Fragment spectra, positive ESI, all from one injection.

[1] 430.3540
367.285 100 (C22H39O4+)
349.274 93 (C22H37O3+)
371.163 56
95.086 48 (C7H11+)
359.029 45
109.102 42 (C8H13+)
331.263 38 (C22H35O2+)
81.071 35 (C6H9+)
69.071 34 (C5H9+)
83.086 31 (C6H11+)
97.102 30 (C7H13+)
123.117 28 (C9H15+)
321.279 28 (C21H37O2+)
121.102 26 (C9H13+)
Ion C24H48NO5+, likely [M+NH4]+ of C24H44O5; structure open. (p = 0.94). Elutes at 720 s.
Structure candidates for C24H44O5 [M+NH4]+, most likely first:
- CCCCCCCCCCCCCCCCC1(OC)C=CC(CC(=O)OC)OO1: 0.16
- other: 0.84

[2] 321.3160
321.315 100 (precursor)
83.086 27 (C6H11+)
95.086 26 (C7H11+)
97.102 24 (C7H13+)
81.071 23 (C6H9+)
69.071 23 (C5H9+)
303.305 20 (C22H39+)
109.102 18 (C8H13+)
135.117 14 (C10H15+)
57.071 11 (C4H9+)
123.117 11 (C9H15+)
111.117 11 (C8H15+)
67.055 10 (C5H7+)
55.055 10 (C4H7+)
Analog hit: FA 16:1 | [M+H-H2O]+ | delta +84.0939 | +C6H12. (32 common, 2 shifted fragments) That gives C22H41O+. Probably C6H12 more (longer chain); the site is not known. Elutes at 721 s.

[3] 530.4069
211.133 100 (C12H19O3+)
155.070 95 (C8H11O3+)
277.217 59 (C18H29O2+)
179.107 55 (C11H15O2+)
95.086 54 (C7H11+)
271.227 52 (C16H31O3+)
109.102 47 (C8H13+)
137.096 45 (C9H13O+)
83.086 42 (C6H11+)
309.243 41 (C19H33O3+)
121.102 33 (C9H13+)
81.071 32 (C6H9+)
235.206 31 (C16H27O+)
57.071 30 (C4H9+)
Ion C29H56NO7+, likely [M+NH4]+ of C29H52O7; structure open. (p = 0.99). Elutes at 722 s.

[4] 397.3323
333.279 100 (C22H37O2+)
95.086 48 (C7H11+)
69.071 47 (C5H9+)
81.071 40 (C6H9+)
109.102 37 (C8H13+)
83.086 36 (C6H11+)
97.102 32 (C7H13+)
121.102 32 (C9H13+)
305.284 29 (C21H37O+)
135.117 27 (C10H15+)
107.086 23 (C8H11+)
93.070 22 (C7H9+)
334.282 22
347.295 22 (C23H39O2+)
Ion C24H45O4+, likely [M+H]+ of C24H44O4; structure open. Class: Fatty Acyls. (p = 0.88). Elutes at 722 s.
Structure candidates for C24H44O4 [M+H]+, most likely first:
- dimethyl (E)-docos-11-enedioate, COC(=O)CCCCCCCCCC=CCCCCCCCCCC(=O)OC: 0.30
- other: 0.70

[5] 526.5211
526.520 100 (precursor)
283.263 83 (C18H35O2+)
270.279 81 (C17H36NO+)
89.060 16
284.267 14
133.086 12
271.283 12
88.076 10
327.202 10
489.320 9
109.102 8 (C8H13+)
95.086 8 (C7H11+)
183.102 8
81.071 7 (C6H9+)
Composition C33H68NO3+; not identified further. (p = 0.98). Elutes at 722 s.

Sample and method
Listed for the study as a whole: Synechococcus, environmental samples
MS platform: Q Exactive HF-X
Preparation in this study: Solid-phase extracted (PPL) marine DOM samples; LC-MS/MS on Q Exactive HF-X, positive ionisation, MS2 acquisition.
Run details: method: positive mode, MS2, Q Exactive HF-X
Study: DOM Interlab-LCMS 2021 - lab 18
